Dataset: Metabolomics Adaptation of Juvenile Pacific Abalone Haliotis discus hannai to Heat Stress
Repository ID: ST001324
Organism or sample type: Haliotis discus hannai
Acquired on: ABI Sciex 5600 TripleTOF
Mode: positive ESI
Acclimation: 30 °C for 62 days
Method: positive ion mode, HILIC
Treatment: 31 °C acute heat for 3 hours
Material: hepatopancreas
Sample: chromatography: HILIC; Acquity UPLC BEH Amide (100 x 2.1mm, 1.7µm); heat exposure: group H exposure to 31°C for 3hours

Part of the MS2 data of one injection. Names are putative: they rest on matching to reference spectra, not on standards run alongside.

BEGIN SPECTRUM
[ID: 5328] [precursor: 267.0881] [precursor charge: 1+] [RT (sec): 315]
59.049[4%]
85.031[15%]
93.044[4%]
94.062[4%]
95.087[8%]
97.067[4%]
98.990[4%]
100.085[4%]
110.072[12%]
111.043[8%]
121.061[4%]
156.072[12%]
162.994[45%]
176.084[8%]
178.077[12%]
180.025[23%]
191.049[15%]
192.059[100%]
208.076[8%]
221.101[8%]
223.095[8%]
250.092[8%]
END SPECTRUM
Ion formula C9H16N4NaO2S+; adduct and structure open. Another ion of the same compound would help confirm this. (p = 0.92).
Assigned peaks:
- 95.087 C7H11+ (loss of C2H5N4NaO2S)
- 110.072 C5H8N3+ (loss of C4H8NNaO2S)
- 111.043 C4H8NaO2+ (loss of C5H8N4S)
- 162.994 C5H4N2NaOS+ (loss of C4H12N2O)
- 176.084 C9H10N3O+ (loss of H6NNaOS)
- 180.025 C7H6N3OS+ (loss of C2H10NNaO)
- 192.059 C7H11N3NaS+ (loss of C2H5NO2)
- 221.101 C8H14N4NaO2+ (loss of CH2S)

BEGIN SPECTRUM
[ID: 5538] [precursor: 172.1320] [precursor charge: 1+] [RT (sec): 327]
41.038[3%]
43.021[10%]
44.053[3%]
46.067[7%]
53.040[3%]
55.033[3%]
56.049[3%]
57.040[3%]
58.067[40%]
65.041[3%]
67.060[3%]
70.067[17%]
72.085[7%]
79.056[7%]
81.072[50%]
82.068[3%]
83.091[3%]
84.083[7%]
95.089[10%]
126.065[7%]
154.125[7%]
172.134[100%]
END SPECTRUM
Ion formula C9H18NO2+; adduct and structure open. (p = 0.90).
Assigned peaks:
- 41.038 C3H5+ (loss of C6H13NO2)
- 46.067 C2H8N+ (loss of C7H10O2)
- 53.040 C4H5+ (loss of C5H13NO2)
- 56.049 C3H6N+ (loss of C6H12O2)
- 58.067 C3H8N+ (loss of C6H10O2)
- 70.067 C4H8N+ (loss of C5H10O2)
- 79.056 C6H7+ (loss of C3H11NO2)
- 81.072 C6H9+ (loss of C3H9NO2)
- 84.083 C5H10N+ (loss of C4H8O2)
- 154.125 C9H16NO+ (loss of H2O)
- 172.134 precursor

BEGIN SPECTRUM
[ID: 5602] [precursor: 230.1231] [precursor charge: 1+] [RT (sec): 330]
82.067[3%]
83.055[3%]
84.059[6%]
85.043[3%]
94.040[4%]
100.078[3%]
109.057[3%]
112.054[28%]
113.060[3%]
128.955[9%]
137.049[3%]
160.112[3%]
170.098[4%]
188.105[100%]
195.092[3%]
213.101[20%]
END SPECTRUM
Ion formula C8H16N5O3+; adduct and structure open. (p = 0.95).
Assigned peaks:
- 188.105 C7H14N3O3+ (loss of CH2N2)
- 213.101 C8H13N4O3+ (loss of NH3)

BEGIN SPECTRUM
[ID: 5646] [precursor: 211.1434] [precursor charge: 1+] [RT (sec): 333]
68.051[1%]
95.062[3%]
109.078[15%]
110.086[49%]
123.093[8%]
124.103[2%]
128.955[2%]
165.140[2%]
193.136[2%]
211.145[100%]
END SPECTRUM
C11H19N2O2+; most likely C11H18N2O2 as [M+H]+. No structure assigned. (p = 0.94).
Assigned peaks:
- 95.062 C5H7N2+ (loss of C6H12O2)
- 109.078 C6H9N2+ (loss of C5H10O2)
- 123.093 C7H11N2+ (loss of C4H8O2)
- 193.136 C11H17N2O+ (loss of H2O)
- 211.145 precursor

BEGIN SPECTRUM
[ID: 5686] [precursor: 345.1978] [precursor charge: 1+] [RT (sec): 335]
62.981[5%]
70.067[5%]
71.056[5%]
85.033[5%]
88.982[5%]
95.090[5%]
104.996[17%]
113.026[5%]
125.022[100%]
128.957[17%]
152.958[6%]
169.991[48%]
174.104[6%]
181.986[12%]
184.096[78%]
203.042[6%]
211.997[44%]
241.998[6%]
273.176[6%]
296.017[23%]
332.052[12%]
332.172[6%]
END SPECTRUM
Ion formula C14H30N2NaO6+; adduct and structure open. Another ion of the same compound would help confirm this. (p = 0.98).
Assigned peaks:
- 70.067 C4H8N+
- 113.026 C5H5O3+
- 184.096 C7H15NNaO3+ (loss of C7H15NO3)

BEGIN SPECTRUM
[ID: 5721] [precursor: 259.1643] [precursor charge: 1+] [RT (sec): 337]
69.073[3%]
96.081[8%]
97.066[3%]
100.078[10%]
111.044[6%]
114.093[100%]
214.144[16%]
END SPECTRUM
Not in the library, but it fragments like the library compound (CCCC(=O)NCCCCCC(=O)O) offset by +57.0215 = +C2H3NO. Formula C12H22N2O4, [M+H]+. Treat the relationship as a lead only.
Assigned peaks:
- 96.081 C6H10N+ (loss of C6H13NO4)
- 97.066 C6H9O+ (loss of C6H14N2O3)
- 114.093 C6H12NO+ (loss of C6H11NO3)

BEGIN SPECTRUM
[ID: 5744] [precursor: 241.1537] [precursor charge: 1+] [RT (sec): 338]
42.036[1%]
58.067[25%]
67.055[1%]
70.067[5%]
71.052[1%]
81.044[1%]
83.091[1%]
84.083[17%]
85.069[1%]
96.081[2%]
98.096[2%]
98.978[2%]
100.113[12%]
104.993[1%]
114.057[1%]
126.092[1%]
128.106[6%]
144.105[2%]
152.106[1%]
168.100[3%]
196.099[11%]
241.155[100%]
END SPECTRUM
Ion formula C12H21N2O3+; adduct and structure open. (p = 1.00).
Assigned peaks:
- 58.067 C3H8N+ (loss of C9H13NO3)
- 70.067 C4H8N+ (loss of C8H13NO3)
- 84.083 C5H10N+ (loss of C7H11NO3)
- 96.081 C6H10N+ (loss of C6H11NO3)
- 98.096 C6H12N+ (loss of C6H9NO3)
- 100.113 C6H14N+ (loss of C6H7NO3)
- 114.057 C5H8NO2+ (loss of C7H13NO)
- 144.105 C7H14NO2+ (loss of C5H7NO)
- 196.099 C10H14NO3+ (loss of C2H7N)
- 241.155 precursor
Candidates, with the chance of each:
- N,N-dimethyl-prolyl-proline, C[N+]1(C)CCCC1C(=O)N1CCCC1C(=O)O as [M]+ (0.30)
- CN(C)CCC=CC(=O)N1CCCC1C(=O)O as [M+H]+ (in silico) (0.03)
- something else (0.67)

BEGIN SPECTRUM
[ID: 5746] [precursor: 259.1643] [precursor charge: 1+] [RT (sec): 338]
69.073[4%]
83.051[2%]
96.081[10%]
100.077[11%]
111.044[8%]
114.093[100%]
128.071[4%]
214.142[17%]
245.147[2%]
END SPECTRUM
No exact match. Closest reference: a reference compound, CCCC(=O)NCCCCCC(=O)O ([M+H]+ 202.1438), shifted by +57.0215 (+C2H3NO). Likely C12H22N2O4, observed as [M+H]+. The formula is firmer than the structure.
Assigned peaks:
- 96.081 C6H10N+ (loss of C6H13NO4)
- 100.077 C5H10NO+ (loss of C7H13NO3)
- 114.093 C6H12NO+ (loss of C6H11NO3)
- 128.071 C6H10NO2+ (loss of C6H13NO2)

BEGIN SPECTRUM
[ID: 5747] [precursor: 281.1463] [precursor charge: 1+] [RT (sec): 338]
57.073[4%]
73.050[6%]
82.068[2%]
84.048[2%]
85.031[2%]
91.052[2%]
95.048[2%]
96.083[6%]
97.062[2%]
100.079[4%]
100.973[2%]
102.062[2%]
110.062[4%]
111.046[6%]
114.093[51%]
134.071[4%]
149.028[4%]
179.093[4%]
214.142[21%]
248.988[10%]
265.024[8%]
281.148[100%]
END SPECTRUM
C12H22N2NaO4+; most likely C12H22N2O4 as [M+Na]+. No structure assigned. Class: Fatty Acyls. Another ion of the same compound would help confirm this. (p = 0.91).
Assigned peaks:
- 96.083 C6H10N+ (loss of C6H12NNaO4)
- 110.062 C6H8NO+ (loss of C6H14NNaO3)
- 111.046 C6H7O2+ (loss of C6H15N2NaO2)
- 114.093 C6H12NO+ (loss of C6H10NNaO3)
- 214.142 C9H21NNaO3+ (loss of C3HNO)
- 281.148 precursor

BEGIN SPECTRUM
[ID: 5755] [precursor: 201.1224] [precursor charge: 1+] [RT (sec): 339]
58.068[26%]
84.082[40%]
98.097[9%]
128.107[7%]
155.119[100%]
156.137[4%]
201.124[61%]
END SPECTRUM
Ion formula C9H17N2O3+; adduct and structure open. Class: Carboxylic acids and derivatives. (p = 1.00).
Assigned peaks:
- 84.082 C5H10N+ (loss of C4H7NO3)
- 98.097 C6H12N+ (loss of C3H5NO3)
- 128.107 C7H14NO+ (loss of C2H3NO2)
- 155.119 C8H15N2O+ (loss of CH2O2)
- 201.124 precursor

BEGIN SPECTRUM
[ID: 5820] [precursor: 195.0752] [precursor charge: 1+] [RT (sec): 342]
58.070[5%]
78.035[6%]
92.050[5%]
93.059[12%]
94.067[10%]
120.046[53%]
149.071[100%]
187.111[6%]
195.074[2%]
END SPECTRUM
Ion formula C9H11N2O3+; adduct and structure open. Class: Carboxylic acids and derivatives. (p = 1.00).
Assigned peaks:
- 78.035 C5H4N+ (loss of C4H7NO3)
- 92.050 C6H6N+ (loss of C3H5NO3)
- 94.067 C6H8N+ (loss of C3H3NO3)
- 120.046 C7H6NO+ (loss of C2H5NO2)
- 149.071 C8H9N2O+ (loss of CH2O2)

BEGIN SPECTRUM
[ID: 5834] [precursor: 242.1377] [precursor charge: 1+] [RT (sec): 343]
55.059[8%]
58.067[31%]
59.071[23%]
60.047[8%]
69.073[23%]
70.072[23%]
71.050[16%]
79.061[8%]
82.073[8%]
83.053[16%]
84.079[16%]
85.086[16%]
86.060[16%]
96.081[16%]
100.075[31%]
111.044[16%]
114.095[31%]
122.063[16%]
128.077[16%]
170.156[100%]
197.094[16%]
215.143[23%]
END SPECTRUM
Ion formula C12H20NO4+; adduct and structure open. Another ion of the same compound would help confirm this. (p = 0.92).
Assigned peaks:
- 58.067 C3H8N+ (loss of C9H12O4)
- 71.050 C4H7O+ (loss of C8H13NO3)
- 86.060 C4H8NO+ (loss of C8H12O3)
- 96.081 C6H10N+ (loss of C6H10O4)
- 100.075 C5H10NO+ (loss of C7H10O3)
- 111.044 C6H7O2+ (loss of C6H13NO2)
- 170.156 C10H20NO+ (loss of C2O3)

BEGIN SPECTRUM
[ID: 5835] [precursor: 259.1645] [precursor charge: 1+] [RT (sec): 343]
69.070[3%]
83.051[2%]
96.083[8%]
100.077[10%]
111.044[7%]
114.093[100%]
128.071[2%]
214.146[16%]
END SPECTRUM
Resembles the [M+H]+ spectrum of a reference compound (CCCC(=O)NCCCCCC(=O)O, m/z 202.1438); the precursor differs by +C2H3NO. That gives C12H22N2O4 ([M+H]+). The link is tentative.
Assigned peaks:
- 69.070 C5H9+ (loss of C7H14N2O4)
- 96.083 C6H10N+ (loss of C6H13NO4)
- 100.077 C5H10NO+ (loss of C7H13NO3)
- 114.093 C6H12NO+ (loss of C6H11NO3)
- 128.071 C6H10NO2+ (loss of C6H13NO2)

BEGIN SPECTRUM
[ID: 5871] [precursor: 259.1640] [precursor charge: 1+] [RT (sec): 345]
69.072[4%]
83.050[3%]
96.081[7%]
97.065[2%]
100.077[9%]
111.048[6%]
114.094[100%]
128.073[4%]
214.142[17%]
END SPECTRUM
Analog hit: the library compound | CCCC(=O)NCCCCCC(=O)O | [M+H]+ | delta +57.0215 | +C2H3NO. Formula C12H22N2O4, [M+H]+. The scaffold is a hypothesis.
Assigned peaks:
- 69.072 C5H9+ (loss of C7H14N2O4)
- 96.081 C6H10N+ (loss of C6H13NO4)
- 97.065 C6H9O+ (loss of C6H14N2O3)
- 100.077 C5H10NO+ (loss of C7H13NO3)
- 114.094 C6H12NO+ (loss of C6H11NO3)
- 128.073 C6H10NO2+ (loss of C6H13NO2)

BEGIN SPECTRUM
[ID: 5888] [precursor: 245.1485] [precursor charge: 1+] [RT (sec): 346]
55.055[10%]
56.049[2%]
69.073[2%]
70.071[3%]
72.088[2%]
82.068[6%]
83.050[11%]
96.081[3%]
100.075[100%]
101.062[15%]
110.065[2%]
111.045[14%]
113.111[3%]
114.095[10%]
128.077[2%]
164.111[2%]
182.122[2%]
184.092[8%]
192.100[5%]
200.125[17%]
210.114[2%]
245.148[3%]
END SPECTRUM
Ion formula C11H21N2O4+; adduct and structure open. May be an in-source fragment. (p = 0.99).
Assigned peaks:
- 55.055 C4H7+ (loss of C7H14N2O4)
- 83.050 C5H7O+ (loss of C6H14N2O3)
- 100.075 C5H10NO+ (loss of C6H11NO3)
- 101.062 C5H9O2+ (loss of C6H12N2O2)
- 111.045 C6H7O2+ (loss of C5H14N2O2)

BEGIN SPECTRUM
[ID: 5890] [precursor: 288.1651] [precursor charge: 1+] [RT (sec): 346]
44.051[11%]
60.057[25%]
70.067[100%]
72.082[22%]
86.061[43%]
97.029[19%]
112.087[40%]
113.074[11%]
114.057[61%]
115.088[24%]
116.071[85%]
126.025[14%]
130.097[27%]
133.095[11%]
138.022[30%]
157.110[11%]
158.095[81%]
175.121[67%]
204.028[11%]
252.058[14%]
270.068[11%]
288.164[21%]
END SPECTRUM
C11H22N5O4+; most likely C11H21N5O4 as [M+H]+. No structure assigned. Class: Carboxylic acids and derivatives. (p = 0.93).
Assigned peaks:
- 44.051 C2H6N+
- 70.067 C4H8N+
- 72.082 C4H10N+
- 86.061 C4H8NO+
- 97.029 C5H5O2+ (loss of C6H17N5O2)
- 112.087 C5H10N3+ (loss of C6H12N2O4)
- 115.088 C5H11N2O+ (loss of C6H11N3O3)
- 116.071 C5H10NO2+ (loss of C6H12N4O2)
- 130.097 C5H12N3O+ (loss of C6H10N2O3)
- 157.110 C6H13N4O+ (loss of C5H9NO3)
- 158.095 C6H12N3O2+ (loss of C5H10N2O2)
- 175.121 C6H15N4O2+ (loss of C5H7NO2)

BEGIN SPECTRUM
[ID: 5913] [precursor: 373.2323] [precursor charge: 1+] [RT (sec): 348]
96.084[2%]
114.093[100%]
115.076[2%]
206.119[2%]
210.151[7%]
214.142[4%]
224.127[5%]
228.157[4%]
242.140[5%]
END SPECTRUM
C18H33N2O6+; most likely C18H32N2O6 as [M+H]+. No structure assigned. Class: Carboxylic acids and derivatives. (p = 0.97).
Assigned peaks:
- 114.093 C6H12NO+
- 210.151 C12H20NO2+ (loss of C6H13NO4)
- 242.140 C12H20NO4+ (loss of C6H13NO2)
Candidates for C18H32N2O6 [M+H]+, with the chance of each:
- O=C(O)CCCCCNC(=O)CCCCC(=O)NCCCCCC(=O)O (0.18)
- O=C(O)CCCCCNC(=O)CCCCCNC(=O)CCCCC(=O)O (in silico) (0.15)
- something else (0.67)

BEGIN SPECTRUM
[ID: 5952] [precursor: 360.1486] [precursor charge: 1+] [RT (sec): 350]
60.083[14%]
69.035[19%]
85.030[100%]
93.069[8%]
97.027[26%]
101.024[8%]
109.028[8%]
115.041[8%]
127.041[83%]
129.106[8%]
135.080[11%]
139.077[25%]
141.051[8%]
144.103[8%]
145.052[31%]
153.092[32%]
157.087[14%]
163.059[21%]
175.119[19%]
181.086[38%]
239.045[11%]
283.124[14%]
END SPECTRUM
Ion formula C12H26NO11+; adduct and structure open. (p = 0.92).
Assigned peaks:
- 69.035 C4H5O+
- 85.030 C4H5O2+
- 93.069 C7H9+
- 101.024 C4H5O3+
- 109.028 C6H5O2+
- 115.041 C5H7O3+
- 127.041 C6H7O3+
- 135.080 C9H11O+
- 139.077 C8H11O2+
- 153.092 C9H13O2+
- 157.087 C8H13O3+
- 181.086 C10H13O3+ (loss of C2H13NO8)

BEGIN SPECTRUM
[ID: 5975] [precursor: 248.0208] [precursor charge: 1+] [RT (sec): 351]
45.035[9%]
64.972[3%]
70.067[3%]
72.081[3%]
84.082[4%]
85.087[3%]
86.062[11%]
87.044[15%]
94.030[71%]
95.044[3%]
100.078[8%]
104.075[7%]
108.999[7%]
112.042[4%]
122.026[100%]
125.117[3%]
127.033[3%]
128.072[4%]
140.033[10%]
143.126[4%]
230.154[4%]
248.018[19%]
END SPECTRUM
C8H10NO6S+; most likely C8H9NO6S as [M+H]+. No structure assigned. Class: Pyridines and derivatives. (p = 0.96).
Assigned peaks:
- 45.035 C2H5O+
- 84.082 C5H10N+ (loss of C3O6S)
- 86.062 C4H8NO+ (loss of C4H2O5S)
- 87.044 C4H7O2+ (loss of C4H3NO4S)
- 94.030 C5H4NO+ (loss of C3H6O5S)
- 122.026 C6H4NO2+ (loss of C2H6O4S)
- 128.072 C6H10NO2+ (loss of C2O4S)
Candidates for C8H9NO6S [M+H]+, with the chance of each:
- O=C(OCCS(=O)(=O)O)c1cccnc1O (in silico) (0.11)
- O=C(O)c1cccnc1OCCS(=O)(=O)O (in silico) (0.04)
- something else (0.85)

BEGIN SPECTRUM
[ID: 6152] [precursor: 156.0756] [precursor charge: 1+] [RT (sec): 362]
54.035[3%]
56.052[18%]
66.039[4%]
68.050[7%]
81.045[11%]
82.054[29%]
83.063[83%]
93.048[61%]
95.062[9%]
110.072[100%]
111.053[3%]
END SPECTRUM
Putatively histidine (C6H9N3O2, [M+H]+): NC(Cc1cnc[nH]1)C(=O)O. Class: Organic acids and derivatives > Carboxylic acids and derivatives.
Assigned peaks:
- 54.035 C3H4N+ (loss of C3H6N2O2)
- 68.050 C4H6N+ (loss of C2H4N2O2)
- 81.045 C4H5N2+ (loss of C2H5NO2)
- 95.062 C5H7N2+ (loss of CH3NO2)
- 110.072 C5H8N3+ histidine immonium

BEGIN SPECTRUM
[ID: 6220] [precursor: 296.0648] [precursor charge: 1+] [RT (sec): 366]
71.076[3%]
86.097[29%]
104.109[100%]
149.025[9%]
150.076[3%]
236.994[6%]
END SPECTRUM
[M+K]+ of C8H20NO6P: Glycero-3-phosphocholine, C[N+](C)(C)CCOP(=O)([O-])OCC(O)CO. Class: Glycerophospholipids. (p = 0.93).
Assigned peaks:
- 86.097 C5H12N+
- 104.109 C5H14NO+ choline
- 236.994 C5H11KO6P+ (loss of C3H9N)
Candidates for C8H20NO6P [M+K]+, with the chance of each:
- Glycero-3-phosphocholine, C[N+](C)(C)CCOP(=O)([O-])OCC(O)CO (0.93)
- something else (0.07)

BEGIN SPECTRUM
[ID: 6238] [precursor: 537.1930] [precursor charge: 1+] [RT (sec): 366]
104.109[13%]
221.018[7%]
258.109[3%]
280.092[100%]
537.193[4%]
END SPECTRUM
Ion formula C16H40N2NaO12P2+; adduct and structure open. Class: Glycerophospholipids. (p = 0.97).
Assigned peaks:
- 104.109 C5H14NO+
- 537.193 precursor

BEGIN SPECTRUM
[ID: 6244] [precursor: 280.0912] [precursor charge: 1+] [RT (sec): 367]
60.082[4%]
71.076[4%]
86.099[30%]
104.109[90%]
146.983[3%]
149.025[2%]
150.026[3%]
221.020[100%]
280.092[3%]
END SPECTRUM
[M+Na]+, C8H20NO6P, O(CC[N+](C)(C)C)P(=O)([O-])OCC(O)CO, Glycero-3-phosphocholine [level 2]. Class: Glycerophospholipids. Co-elutes with 6238, which gives this ion as a fragment: possibly formed in the source.
Assigned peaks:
- 60.082 C3H10N+ protonated trimethylamine
- 86.099 C5H12N+ (loss of C3H8NaO6P)
- 104.109 C5H14NO+ choline
- 146.983 C2H5NaO4P+ (loss of C6H15NO2)
- 221.020 C5H11NaO6P+ (loss of C3H9N)
- 280.092 precursor

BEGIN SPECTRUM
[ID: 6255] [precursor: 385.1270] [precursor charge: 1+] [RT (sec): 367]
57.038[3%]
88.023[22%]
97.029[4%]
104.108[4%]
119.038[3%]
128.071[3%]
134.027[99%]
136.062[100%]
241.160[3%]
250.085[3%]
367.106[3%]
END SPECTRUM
[M+H]+ of C14H20N6O5S: S-adenosylhomocysteine, Nc1ncnc2c1ncn2C1OC(CSCCC(N)C(=O)O)C(O)C1O. (p = 0.90).
Assigned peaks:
- 88.023 C3H6NS+
- 134.027 C4H8NO2S+
Candidates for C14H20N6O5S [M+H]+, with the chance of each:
- S-adenosylhomocysteine, Nc1ncnc2c1ncn2C1OC(CSCCC(N)C(=O)O)C(O)C1O (0.90)
- something else (0.10)

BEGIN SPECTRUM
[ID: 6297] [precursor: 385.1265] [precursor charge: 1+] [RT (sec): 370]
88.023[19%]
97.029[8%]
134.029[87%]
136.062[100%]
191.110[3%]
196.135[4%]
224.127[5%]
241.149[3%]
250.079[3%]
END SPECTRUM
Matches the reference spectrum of S-adenosylhomocysteine. Formula C14H20N6O5S, ion [M+H]+, structure Nc1ncnc2c1ncn2C1OC(CSCCC(N)C(=O)O)C(O)C1O.
Assigned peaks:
- 88.023 C3H6NS+
- 97.029 C5H5O2+
- 134.029 C4H8NO2S+
